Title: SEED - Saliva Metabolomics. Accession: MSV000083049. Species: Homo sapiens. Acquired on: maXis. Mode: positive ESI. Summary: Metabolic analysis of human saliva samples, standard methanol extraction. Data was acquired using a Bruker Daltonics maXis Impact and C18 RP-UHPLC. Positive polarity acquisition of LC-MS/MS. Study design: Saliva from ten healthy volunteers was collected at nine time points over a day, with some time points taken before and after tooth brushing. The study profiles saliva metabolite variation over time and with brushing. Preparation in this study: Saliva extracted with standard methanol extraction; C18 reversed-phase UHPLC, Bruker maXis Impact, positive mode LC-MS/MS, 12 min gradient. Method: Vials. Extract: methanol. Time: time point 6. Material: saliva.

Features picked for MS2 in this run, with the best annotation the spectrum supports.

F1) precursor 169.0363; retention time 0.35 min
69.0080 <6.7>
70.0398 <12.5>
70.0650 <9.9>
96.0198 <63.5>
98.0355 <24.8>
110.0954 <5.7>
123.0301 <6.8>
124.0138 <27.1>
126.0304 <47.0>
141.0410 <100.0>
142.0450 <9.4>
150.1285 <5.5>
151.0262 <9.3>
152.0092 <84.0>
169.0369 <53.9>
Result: Putatively Uric acid (C5H4N4O3, [M+H]+): O=c1[nH]c(=O)c2[nH]c(=O)[nH]c2[nH]1. Compound class: Organoheterocyclic compounds > Imidazopyrimidines.
Peak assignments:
m/z 69.0080 C2HN2O+ (loss of C3H4N2O2)
m/z 96.0198 C3H2N3O+ (loss of C2H3NO2)
m/z 98.0355 C3H4N3O+ (loss of C2HNO2)
m/z 123.0301 C4H3N4O+ (loss of CH2O2)
m/z 124.0138 C4H2N3O2+ (loss of CH3NO)
m/z 126.0304 C4H4N3O2+ (loss of HNCO)
m/z 141.0410 C4H5N4O2+ (loss of CO)
m/z 151.0262 C5H3N4O2+ (loss of H2O)
m/z 169.0369 C5H5N4O3+ (precursor)

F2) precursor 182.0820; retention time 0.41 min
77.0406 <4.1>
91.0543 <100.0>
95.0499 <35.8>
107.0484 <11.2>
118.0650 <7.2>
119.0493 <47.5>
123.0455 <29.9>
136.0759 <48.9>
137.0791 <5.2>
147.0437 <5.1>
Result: Neutral formula C9H11NO3 ([M+H]+); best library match Tyrosine, SMILES NC(Cc1ccc(O)cc1)C(=O)O. Belongs to Organic acids and derivatives / Carboxylic acids and derivatives.
Peak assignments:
m/z 91.0543 C7H7+ benzyl/tropylium
m/z 95.0499 C6H7O+ from *c1ccc(O)cc1
m/z 118.0650 C8H8N+ (loss of CH2O2 + H2O)
m/z 119.0493 C8H7O+ (loss of CH5NO2)
m/z 123.0455 C7H7O2+ (loss of C2H5NO)
m/z 136.0759 C8H10NO+ tyrosine immonium
m/z 147.0437 C9H7O2+ (loss of H2O + NH3)

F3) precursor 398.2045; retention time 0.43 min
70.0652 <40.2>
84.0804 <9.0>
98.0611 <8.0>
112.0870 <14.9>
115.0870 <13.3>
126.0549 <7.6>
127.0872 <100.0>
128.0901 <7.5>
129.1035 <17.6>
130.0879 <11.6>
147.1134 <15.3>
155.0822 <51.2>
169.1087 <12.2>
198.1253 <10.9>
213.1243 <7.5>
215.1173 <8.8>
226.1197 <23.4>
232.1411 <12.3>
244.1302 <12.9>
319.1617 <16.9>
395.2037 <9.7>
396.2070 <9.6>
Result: Ion C17H28N5O6+, likely [M+H]+ of C17H27N5O6; structure open. Class: Polypeptides. (p = 0.92).
Candidates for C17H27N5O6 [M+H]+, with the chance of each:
17% NCC(=O)N1CCCC1C(=O)N1CCCC1C(=O)NC(CCC(N)=O)C(=O)O (in silico)
8% CC(NC(=O)C1CCCN1C(=O)CN)C(=O)NCC(=O)N1CCCC1C(=O)O
75% none of these
Peak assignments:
m/z 70.0652 C4H8N+
m/z 84.0804 C5H10N+
m/z 98.0611 C5H8NO+
m/z 112.0870 C5H10N3+
m/z 115.0870 C5H11N2O+
m/z 126.0549 C6H8NO2+
m/z 127.0872 C6H11N2O+
m/z 129.1035 C6H13N2O+
m/z 147.1134 C6H15N2O2+
m/z 169.1087 C7H13N4O+
m/z 198.1253 C9H16N3O2+
m/z 213.1243 C10H17N2O3+ (loss of C7H11N3O3)
m/z 232.1411 C8H18N5O3+ (loss of C9H10O3)
m/z 244.1302 C10H18N3O4+ (loss of C7H10N2O2)
m/z 319.1617 C12H23N4O6+ (loss of C5H5N)

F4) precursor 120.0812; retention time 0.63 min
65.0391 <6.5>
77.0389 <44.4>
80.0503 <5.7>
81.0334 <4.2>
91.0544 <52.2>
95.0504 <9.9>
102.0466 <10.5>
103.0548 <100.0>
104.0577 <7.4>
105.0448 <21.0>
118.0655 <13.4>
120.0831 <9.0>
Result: Composition C8H10N+; not identified further. (p = 1.00).
Peak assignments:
m/z 65.0391 C5H5+ (loss of C3H5N)
m/z 77.0389 C6H5+ (loss of C2H5N)
m/z 80.0503 C5H6N+ (loss of C3H4)
m/z 91.0544 C7H7+ (loss of CH3N)
m/z 102.0466 C8H6+•
m/z 103.0548 C8H7+ (loss of NH3)

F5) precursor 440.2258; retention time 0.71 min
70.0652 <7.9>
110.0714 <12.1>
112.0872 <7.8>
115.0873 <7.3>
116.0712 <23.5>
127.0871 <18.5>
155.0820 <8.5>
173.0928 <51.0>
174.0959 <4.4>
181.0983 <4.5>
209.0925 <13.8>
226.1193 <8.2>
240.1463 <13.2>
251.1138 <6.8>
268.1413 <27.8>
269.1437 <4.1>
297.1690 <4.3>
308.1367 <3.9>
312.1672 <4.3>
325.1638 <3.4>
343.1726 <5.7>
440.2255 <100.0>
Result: Ion C18H30N7O6+, likely [M+H]+ of C18H29N7O6; structure open. Class: Polypeptides. (p = 0.97).
Candidates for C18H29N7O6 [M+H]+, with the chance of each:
21% N=C(N)NCCCC(NC(=O)C1CCC(=O)N1)C(=O)NCC(=O)N1CCCC1C(=O)O (in silico)
79% none of these
Peak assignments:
m/z 70.0652 C4H8N+
m/z 110.0714 C5H8N3+
m/z 112.0872 C5H10N3+
m/z 115.0873 C5H11N2O+
m/z 116.0712 C5H10NO2+
m/z 127.0871 C6H11N2O+
m/z 173.0928 C7H13N2O3+
m/z 181.0983 C9H13N2O2+
m/z 209.0925 C10H13N2O3+
m/z 251.1138 C11H15N4O3+ (loss of C7H15N3O3)
m/z 268.1413 C11H18N5O3+ (loss of C7H12N2O3)
m/z 308.1367 C13H18N5O4+ (loss of C5H12N2O2)
m/z 312.1672 C13H22N5O4+ (loss of C5H8N2O2)
m/z 343.1726 C13H23N6O5+ (loss of C5H7NO)
m/z 440.2255 C18H30N7O6+ (precursor)

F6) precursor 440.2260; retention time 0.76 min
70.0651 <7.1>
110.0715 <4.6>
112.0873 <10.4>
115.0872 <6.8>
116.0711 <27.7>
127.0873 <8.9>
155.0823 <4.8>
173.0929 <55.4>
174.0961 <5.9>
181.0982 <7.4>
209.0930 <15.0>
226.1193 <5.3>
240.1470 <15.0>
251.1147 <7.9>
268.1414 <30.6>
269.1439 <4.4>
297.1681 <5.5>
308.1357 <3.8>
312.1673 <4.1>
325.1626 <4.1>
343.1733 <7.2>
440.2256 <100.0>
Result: Ion C18H30N7O6+, likely [M+H]+ of C18H29N7O6; structure open. (p = 0.98).
Candidates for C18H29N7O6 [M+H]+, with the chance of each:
21% N=C(N)NCCCC(NC(=O)C1CCC(=O)N1)C(=O)NCC(=O)N1CCCC1C(=O)O (in silico)
79% none of these
Peak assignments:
m/z 70.0651 C4H8N+
m/z 110.0715 C5H8N3+
m/z 112.0873 C5H10N3+
m/z 115.0872 C5H11N2O+
m/z 116.0711 C5H10NO2+
m/z 127.0873 C6H11N2O+
m/z 173.0929 C7H13N2O3+
m/z 181.0982 C9H13N2O2+
m/z 209.0930 C10H13N2O3+
m/z 240.1470 C10H18N5O2+
m/z 251.1147 C11H15N4O3+ (loss of C7H15N3O3)
m/z 268.1414 C11H18N5O3+ (loss of C7H12N2O3)
m/z 297.1681 C12H21N6O3+ (loss of C6H9NO3)
m/z 308.1357 C13H18N5O4+ (loss of C5H12N2O2)
m/z 312.1673 C13H22N5O4+ (loss of C5H8N2O2)
m/z 325.1626 C13H21N6O4+ (loss of C5H9NO2)
m/z 343.1733 C13H23N6O5+ (loss of C5H7NO)
m/z 440.2256 C18H30N7O6+ (precursor)

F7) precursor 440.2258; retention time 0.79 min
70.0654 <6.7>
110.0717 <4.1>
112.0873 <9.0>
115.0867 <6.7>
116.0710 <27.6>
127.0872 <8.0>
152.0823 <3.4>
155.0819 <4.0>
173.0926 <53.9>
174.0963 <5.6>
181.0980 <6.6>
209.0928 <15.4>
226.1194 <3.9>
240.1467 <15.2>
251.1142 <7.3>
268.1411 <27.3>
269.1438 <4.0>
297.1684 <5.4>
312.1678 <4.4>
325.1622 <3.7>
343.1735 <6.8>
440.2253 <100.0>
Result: Ion C18H30N7O6+, likely [M+H]+ of C18H29N7O6; structure open. Class: Polypeptides. (p = 0.98).
Candidates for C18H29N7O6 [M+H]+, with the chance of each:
21% N=C(N)NCCCC(NC(=O)C1CCC(=O)N1)C(=O)NCC(=O)N1CCCC1C(=O)O (in silico)
79% none of these
Peak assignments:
m/z 70.0654 C4H8N+
m/z 110.0717 C5H8N3+
m/z 112.0873 C5H10N3+
m/z 115.0867 C5H11N2O+
m/z 116.0710 C5H10NO2+
m/z 127.0872 C6H11N2O+
m/z 152.0823 C7H10N3O+
m/z 173.0926 C7H13N2O3+
m/z 181.0980 C9H13N2O2+
m/z 209.0928 C10H13N2O3+
m/z 240.1467 C10H18N5O2+
m/z 251.1142 C11H15N4O3+ (loss of C7H15N3O3)
m/z 268.1411 C11H18N5O3+ (loss of C7H12N2O3)
m/z 297.1684 C12H21N6O3+ (loss of C6H9NO3)
m/z 312.1678 C13H22N5O4+ (loss of C5H8N2O2)
m/z 325.1622 C13H21N6O4+ (loss of C5H9NO2)
m/z 343.1735 C13H23N6O5+ (loss of C5H7NO)
m/z 440.2253 C18H30N7O6+ (precursor)

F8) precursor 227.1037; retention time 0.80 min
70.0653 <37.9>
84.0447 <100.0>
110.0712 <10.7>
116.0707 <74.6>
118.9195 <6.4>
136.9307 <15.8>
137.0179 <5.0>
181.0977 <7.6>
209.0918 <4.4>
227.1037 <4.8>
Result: Putatively PyroGlu-Pro (C10H14N2O4, [M+H]+): O=C1CCC(C(=O)N2CCCC2C(=O)O)N1. (Organic acids and derivatives / Carboxylic acids and derivatives).
Peak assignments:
m/z 70.0653 C4H8N+ pyrrolinium (proline/pyrrolidine immonium)
m/z 84.0447 C4H6NO+ from *C1CCC(=O)N1
m/z 116.0707 C5H10NO2+ (loss of C5H5NO2)
m/z 181.0977 C9H13N2O2+ (loss of CH2O2)
m/z 209.0918 C10H13N2O3+ (loss of H2O)
m/z 227.1037 C10H15N2O4+ (precursor)

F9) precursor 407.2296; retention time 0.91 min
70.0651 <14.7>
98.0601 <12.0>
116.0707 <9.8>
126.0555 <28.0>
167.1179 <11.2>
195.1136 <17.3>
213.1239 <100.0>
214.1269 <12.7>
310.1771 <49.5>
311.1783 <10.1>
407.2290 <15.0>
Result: Ion C20H31N4O5+, likely [M+H]+ of C20H30N4O5; structure open. (p = 0.99).
Candidates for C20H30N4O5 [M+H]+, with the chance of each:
22% O=C(O)C1CCCN1C(=O)C1CCCN1C(=O)C1CCCN1C(=O)C1CCCN1 (in silico)
4% O=C(OC(=O)C1CCCN1C(=O)C1CCCN1)C1CCCN1C(=O)C1CCCN1
74% none of these
Peak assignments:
m/z 70.0651 C4H8N+
m/z 98.0601 C5H8NO+
m/z 116.0707 C5H10NO2+
m/z 126.0555 C6H8NO2+
m/z 167.1179 C9H15N2O+
m/z 213.1239 C10H17N2O3+ (loss of C10H14N2O2)
m/z 310.1771 C15H24N3O4+ (loss of C5H7NO)
m/z 407.2290 C20H31N4O5+ (precursor)

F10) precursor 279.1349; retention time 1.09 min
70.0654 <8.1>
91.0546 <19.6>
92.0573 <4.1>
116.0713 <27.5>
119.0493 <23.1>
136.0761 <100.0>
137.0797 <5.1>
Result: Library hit: tyrosyl-proline; C14H18N2O4; [M+H]+; C1(C(=O)O)CCCN1C(=O)C(N)Cc1ccc(O)cc1.
Peak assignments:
m/z 70.0654 C4H8N+ pyrrolinium (proline/pyrrolidine immonium)
m/z 91.0546 C7H7+ benzyl/tropylium
m/z 116.0713 C5H10NO2+ from *N1CCCC1C(=O)O
m/z 119.0493 C8H7O+ (loss of C6H12N2O3)
m/z 136.0761 C8H10NO+ tyrosine immonium

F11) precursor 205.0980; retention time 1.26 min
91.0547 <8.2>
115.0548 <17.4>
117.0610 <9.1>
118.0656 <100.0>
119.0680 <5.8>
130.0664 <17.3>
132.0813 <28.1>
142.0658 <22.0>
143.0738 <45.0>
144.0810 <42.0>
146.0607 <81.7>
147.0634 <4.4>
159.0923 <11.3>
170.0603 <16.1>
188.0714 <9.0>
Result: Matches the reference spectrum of Tryptophan. Formula C11H12N2O2, ion [M+H]+, structure NC(Cc1c[nH]c2ccccc12)C(=O)O. (Organoheterocyclic compounds > Indoles and derivatives).
Peak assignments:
m/z 91.0547 C7H7+ (loss of C4H6N2O2)
m/z 115.0548 C9H7+ (loss of C2H6N2O2)
m/z 118.0656 C8H8N+ from *c1c[nH]c2ccccc12
m/z 130.0664 C9H8N+ indolylmethyl (quinolinium)
m/z 132.0813 C9H10N+ from *Cc1c[nH]c2ccccc12
m/z 142.0658 C10H8N+ (loss of CH5NO2)
m/z 143.0738 C10H9N+•
m/z 144.0810 C10H10N+ (loss of CH3NO2)
m/z 146.0607 C9H8NO+ (loss of C2H5NO)
m/z 159.0923 C10H11N2+ tryptophan immonium
m/z 170.0603 C11H8NO+ (loss of H2O + NH3)
m/z 188.0714 C11H10NO2+ (loss of NH3)

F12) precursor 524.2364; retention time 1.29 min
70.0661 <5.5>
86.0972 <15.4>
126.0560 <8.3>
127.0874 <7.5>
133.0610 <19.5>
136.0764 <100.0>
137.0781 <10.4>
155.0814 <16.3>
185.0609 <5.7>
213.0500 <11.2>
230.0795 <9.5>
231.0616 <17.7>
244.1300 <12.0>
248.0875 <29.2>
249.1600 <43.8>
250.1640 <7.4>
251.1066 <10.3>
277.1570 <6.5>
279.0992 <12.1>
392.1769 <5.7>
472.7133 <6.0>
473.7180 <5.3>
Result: Ion C23H34N5O9+, likely [M+H]+ of C23H33N5O9; structure open. Class: Polypeptides. (p = 0.96).
Peak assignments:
m/z 70.0661 C4H8N+
m/z 86.0972 C5H12N+
m/z 126.0560 C6H8NO2+
m/z 127.0874 C6H11N2O+
m/z 133.0610 C4H9N2O3+
m/z 136.0764 C8H10NO+
m/z 185.0609 C12H9O2+
m/z 231.0616 C8H11N2O6+
m/z 244.1300 C10H18N3O4+
m/z 248.0875 C8H14N3O6+
m/z 249.1600 C14H21N2O2+
m/z 251.1066 C17H15O2+
m/z 277.1570 C15H21N2O3+
m/z 279.0992 C13H15N2O5+
m/z 392.1769 C14H26N5O8+ (loss of C9H8O)

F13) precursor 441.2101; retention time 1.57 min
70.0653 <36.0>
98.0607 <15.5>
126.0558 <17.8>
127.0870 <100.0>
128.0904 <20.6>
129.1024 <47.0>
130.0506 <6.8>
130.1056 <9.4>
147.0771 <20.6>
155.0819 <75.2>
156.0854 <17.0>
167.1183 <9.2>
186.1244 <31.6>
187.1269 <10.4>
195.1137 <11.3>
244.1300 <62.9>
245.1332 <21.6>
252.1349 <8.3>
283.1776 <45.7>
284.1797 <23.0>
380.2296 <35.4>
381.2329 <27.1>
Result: Ion C18H29N6O7+, likely [M+H]+ of C18H28N6O7; structure open. (p = 0.93).
Candidates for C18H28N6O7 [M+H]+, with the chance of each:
17% NC(=O)CCC(NC(=O)C1CCCN1C(=O)C1CCCN1C(=O)CNC(N)=O)C(=O)O (in silico)
83% none of these
Peak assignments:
m/z 70.0653 C4H8N+
m/z 98.0607 C5H8NO+
m/z 126.0558 C6H8NO2+
m/z 127.0870 C6H11N2O+
m/z 129.1024 C6H13N2O+
m/z 130.0506 C5H8NO3+
m/z 147.0771 C5H11N2O3+
m/z 167.1183 C9H15N2O+
m/z 186.1244 C8H16N3O2+
m/z 244.1300 C10H18N3O4+ (loss of C8H11N3O3)
m/z 252.1349 C12H18N3O3+ (loss of C6H11N3O4)

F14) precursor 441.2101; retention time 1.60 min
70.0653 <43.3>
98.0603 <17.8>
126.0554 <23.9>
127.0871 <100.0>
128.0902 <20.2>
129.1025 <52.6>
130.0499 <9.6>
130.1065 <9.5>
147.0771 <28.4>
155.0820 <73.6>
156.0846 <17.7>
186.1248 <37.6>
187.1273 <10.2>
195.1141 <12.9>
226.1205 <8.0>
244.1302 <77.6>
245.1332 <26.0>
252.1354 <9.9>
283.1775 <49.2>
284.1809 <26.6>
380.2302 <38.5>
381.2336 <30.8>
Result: Ion C18H29N6O7+, likely [M+H]+ of C18H28N6O7; structure open. (p = 0.93).
Candidates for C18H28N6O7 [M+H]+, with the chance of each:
17% NC(=O)CCC(NC(=O)C1CCCN1C(=O)C1CCCN1C(=O)CNC(N)=O)C(=O)O (in silico)
83% none of these
Peak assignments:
m/z 70.0653 C4H8N+
m/z 98.0603 C5H8NO+
m/z 126.0554 C6H8NO2+
m/z 127.0871 C6H11N2O+
m/z 129.1025 C6H13N2O+
m/z 130.0499 C5H8NO3+
m/z 147.0771 C5H11N2O3+
m/z 186.1248 C8H16N3O2+
m/z 244.1302 C10H18N3O4+ (loss of C8H11N3O3)
m/z 252.1354 C12H18N3O3+ (loss of C6H11N3O4)

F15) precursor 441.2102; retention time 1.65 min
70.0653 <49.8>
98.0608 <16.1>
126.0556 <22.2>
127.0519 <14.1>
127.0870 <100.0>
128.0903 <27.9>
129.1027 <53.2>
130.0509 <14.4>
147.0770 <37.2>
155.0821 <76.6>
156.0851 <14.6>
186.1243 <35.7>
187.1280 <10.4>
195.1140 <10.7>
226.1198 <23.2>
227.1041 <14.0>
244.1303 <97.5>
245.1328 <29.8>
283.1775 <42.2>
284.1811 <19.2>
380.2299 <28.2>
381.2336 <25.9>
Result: Ion C18H29N6O7+, likely [M+H]+ of C18H28N6O7; structure open. (p = 0.93).
Candidates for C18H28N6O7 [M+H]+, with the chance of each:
17% NC(=O)CCC(NC(=O)C1CCCN1C(=O)C1CCCN1C(=O)CNC(N)=O)C(=O)O (in silico)
83% none of these
Peak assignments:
m/z 70.0653 C4H8N+
m/z 98.0608 C5H8NO+
m/z 126.0556 C6H8NO2+
m/z 127.0870 C6H11N2O+
m/z 129.1027 C6H13N2O+
m/z 130.0509 C5H8NO3+
m/z 147.0770 C5H11N2O3+
m/z 186.1243 C8H16N3O2+
m/z 244.1303 C10H18N3O4+ (loss of C8H11N3O3)

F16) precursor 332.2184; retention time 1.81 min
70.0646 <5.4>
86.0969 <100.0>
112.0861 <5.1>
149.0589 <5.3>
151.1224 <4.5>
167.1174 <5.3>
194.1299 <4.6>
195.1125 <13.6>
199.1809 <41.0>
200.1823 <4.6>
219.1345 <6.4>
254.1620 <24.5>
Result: Ion C15H30N3O5+, likely [M+H]+ of C15H29N3O5; structure open. (p = 0.94).
Peak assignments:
m/z 70.0646 C4H8N+
m/z 86.0969 C5H12N+
m/z 167.1174 C9H15N2O+ (loss of C6H15NO4)
m/z 199.1809 C11H23N2O+ (loss of C4H7NO4)
m/z 219.1345 C9H19N2O4+ (loss of C6H11NO)
m/z 254.1620 C13H22N2O3+•

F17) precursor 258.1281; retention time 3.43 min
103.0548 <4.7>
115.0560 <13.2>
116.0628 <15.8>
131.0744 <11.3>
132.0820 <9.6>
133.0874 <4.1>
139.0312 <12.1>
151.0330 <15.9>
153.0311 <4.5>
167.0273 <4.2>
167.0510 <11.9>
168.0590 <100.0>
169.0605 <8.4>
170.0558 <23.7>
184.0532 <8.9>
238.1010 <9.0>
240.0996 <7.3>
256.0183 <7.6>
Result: Ion C13H21ClNO2+, likely [M+H]+ of C13H20ClNO2; structure open. (p = 0.91).
Candidates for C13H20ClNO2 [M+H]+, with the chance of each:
39% CC(NC(C)(C)CO)C(O)c1cccc(Cl)c1
61% none of these
Peak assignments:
m/z 103.0548 C8H7+ (loss of C5H14ClNO2)
m/z 116.0628 C9H8+•
m/z 131.0744 C9H9N+•
m/z 132.0820 C9H10N+ (loss of C4H11ClO2)
m/z 139.0312 C8H8Cl+ (loss of C5H13NO2)
m/z 167.0510 C9H10ClN+•
m/z 168.0590 C9H11ClN+ (loss of C4H10O2)
m/z 184.0532 C9H11ClNO+ (loss of C4H10O)

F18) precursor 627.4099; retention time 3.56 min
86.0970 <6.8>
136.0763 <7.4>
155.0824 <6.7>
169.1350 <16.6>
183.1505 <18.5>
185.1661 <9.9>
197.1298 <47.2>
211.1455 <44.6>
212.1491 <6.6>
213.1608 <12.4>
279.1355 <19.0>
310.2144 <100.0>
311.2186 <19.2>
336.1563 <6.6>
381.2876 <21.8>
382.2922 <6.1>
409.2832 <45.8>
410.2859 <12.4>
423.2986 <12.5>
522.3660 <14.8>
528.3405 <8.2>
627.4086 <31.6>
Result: Ion C30H55N6O8+, likely [M+H]+ of C30H54N6O8; structure open. (p = 0.95).
Peak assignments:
m/z 86.0970 C5H12N+
m/z 136.0763 C8H10NO+
m/z 169.1350 C9H17N2O+
m/z 183.1505 C10H19N2O+
m/z 185.1661 C10H21N2O+
m/z 197.1298 C10H17N2O2+
m/z 211.1455 C11H19N2O2+
m/z 213.1608 C11H21N2O2+
m/z 310.2144 C16H28N3O3+
m/z 336.1563 C16H22N3O5+
m/z 522.3660 C27H48N5O5+ (loss of C3H7NO3)
m/z 528.3405 C25H46N5O7+ (loss of C5H9NO)
m/z 627.4086 C30H55N6O8+ (precursor)

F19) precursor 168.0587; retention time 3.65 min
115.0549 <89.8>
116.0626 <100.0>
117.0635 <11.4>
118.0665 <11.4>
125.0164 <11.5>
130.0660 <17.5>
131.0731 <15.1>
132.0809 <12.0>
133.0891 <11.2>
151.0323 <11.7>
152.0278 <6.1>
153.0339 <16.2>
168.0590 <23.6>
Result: Composition C9H11ClN+; not identified further. Class: Benzene and substituted derivatives. May be an in-source fragment. (p = 1.00).
Peak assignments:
m/z 116.0626 C9H8+•
m/z 125.0164 C7H6Cl+ (loss of C2H5N)
m/z 132.0809 C9H10N+ (loss of HCl)
m/z 133.0891 C9H11N+•
m/z 151.0323 C9H8Cl+ (loss of NH3)
m/z 153.0339 C8H8ClN+•
m/z 168.0590 C9H11ClN+ (precursor)

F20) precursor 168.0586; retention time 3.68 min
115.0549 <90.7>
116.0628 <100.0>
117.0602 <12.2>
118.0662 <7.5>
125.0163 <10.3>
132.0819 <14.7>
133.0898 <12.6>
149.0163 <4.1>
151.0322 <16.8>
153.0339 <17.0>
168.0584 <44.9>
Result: Composition C9H11ClN+; not identified further. Class: Benzene and substituted derivatives. May be an in-source fragment. (p = 1.00).
Peak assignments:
m/z 116.0628 C9H8+•
m/z 125.0163 C7H6Cl+ (loss of C2H5N)
m/z 132.0819 C9H10N+ (loss of HCl)
m/z 133.0898 C9H11N+•
m/z 151.0322 C9H8Cl+ (loss of NH3)
m/z 153.0339 C8H8ClN+•
m/z 168.0584 C9H11ClN+ (precursor)

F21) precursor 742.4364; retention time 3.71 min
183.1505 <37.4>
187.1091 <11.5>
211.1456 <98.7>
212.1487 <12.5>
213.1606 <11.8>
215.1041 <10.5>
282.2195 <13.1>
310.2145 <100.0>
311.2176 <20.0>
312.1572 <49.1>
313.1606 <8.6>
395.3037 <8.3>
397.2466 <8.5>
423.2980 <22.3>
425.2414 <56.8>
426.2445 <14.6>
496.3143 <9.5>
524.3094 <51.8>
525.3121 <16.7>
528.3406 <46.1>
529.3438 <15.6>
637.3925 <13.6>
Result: Ion C34H60N7O11+, likely [M+H]+ of C34H59N7O11; structure open. (p = 0.96).
Peak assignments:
m/z 183.1505 C10H19N2O+
m/z 187.1091 C8H15N2O3+
m/z 211.1456 C11H19N2O2+
m/z 213.1606 C11H21N2O2+
m/z 282.2195 C15H28N3O2+
m/z 310.2145 C16H28N3O3+
m/z 637.3925 C31H53N6O8+ (loss of C3H7NO3)

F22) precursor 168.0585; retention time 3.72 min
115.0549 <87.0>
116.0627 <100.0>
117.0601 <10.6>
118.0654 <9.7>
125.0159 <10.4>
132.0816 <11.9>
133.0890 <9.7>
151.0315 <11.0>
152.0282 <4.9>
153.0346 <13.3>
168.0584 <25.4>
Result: Composition C9H11ClN+; not identified further. Class: Benzene and substituted derivatives. May be an in-source fragment. (p = 1.00).
Peak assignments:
m/z 116.0627 C9H8+•
m/z 125.0159 C7H6Cl+ (loss of C2H5N)
m/z 132.0816 C9H10N+ (loss of HCl)
m/z 151.0315 C9H8Cl+ (loss of NH3)
m/z 153.0346 C8H8ClN+•
m/z 168.0584 C9H11ClN+ (precursor)

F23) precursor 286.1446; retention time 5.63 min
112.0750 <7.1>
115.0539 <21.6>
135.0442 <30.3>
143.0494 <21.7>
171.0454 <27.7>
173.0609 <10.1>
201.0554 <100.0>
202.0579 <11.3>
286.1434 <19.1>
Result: C17H19NO3, seen as [M+H]+. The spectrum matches Piperine, O=C(C=CC=Cc1ccc2c(c1)OCO2)N1CCCCC1 (MSI level 2). Belongs to Alkaloids and derivatives.
Peak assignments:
m/z 115.0539 C9H7+ (loss of C8H13NO3)
m/z 135.0442 C8H7O2+ (loss of C9H13NO)
m/z 143.0494 C10H7O+ (loss of C7H13NO2)
m/z 171.0454 C11H7O2+ (loss of C6H13NO)
m/z 173.0609 C11H9O2+ from *C=CC=Cc1ccc2c(c1)OCO2
m/z 201.0554 C12H9O3+ from *C(=O)C=CC=Cc1ccc2c(c1)OCO2
m/z 286.1434 C17H20NO3+ (precursor)

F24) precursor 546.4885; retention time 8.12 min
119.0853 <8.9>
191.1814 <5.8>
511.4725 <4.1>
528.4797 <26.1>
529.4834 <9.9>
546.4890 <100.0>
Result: Composition C35H64NO3+; not identified further. (p = 0.93).
Peak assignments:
m/z 119.0853 C9H11+
m/z 528.4797 C35H62NO2+ (loss of H2O)
m/z 546.4890 C35H64NO3+ (precursor)

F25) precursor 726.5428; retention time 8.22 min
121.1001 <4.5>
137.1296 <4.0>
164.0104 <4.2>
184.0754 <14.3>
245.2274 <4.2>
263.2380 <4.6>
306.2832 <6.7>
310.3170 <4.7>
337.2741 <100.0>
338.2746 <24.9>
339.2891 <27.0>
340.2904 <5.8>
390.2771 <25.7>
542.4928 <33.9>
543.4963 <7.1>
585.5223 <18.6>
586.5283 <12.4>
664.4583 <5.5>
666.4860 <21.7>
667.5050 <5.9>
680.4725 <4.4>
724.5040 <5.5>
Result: Composition C41H77NO7P+; not identified further. Class: Glycerophospholipids. (p = 0.92).
Peak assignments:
m/z 164.0104 C4H7NO4P+
m/z 184.0754 C12H10NO+
m/z 245.2274 C18H29+
m/z 263.2380 C18H31O+
m/z 337.2741 C21H37O3+
m/z 339.2891 C21H39O3+
m/z 390.2771 C20H41NO4P+
m/z 585.5223 C39H69O3+ (loss of C2H8NO4P)
m/z 666.4860 C38H69NO6P+ (loss of C3H8O)
m/z 667.5050 C39H72O6P+ (loss of C2H5NO)
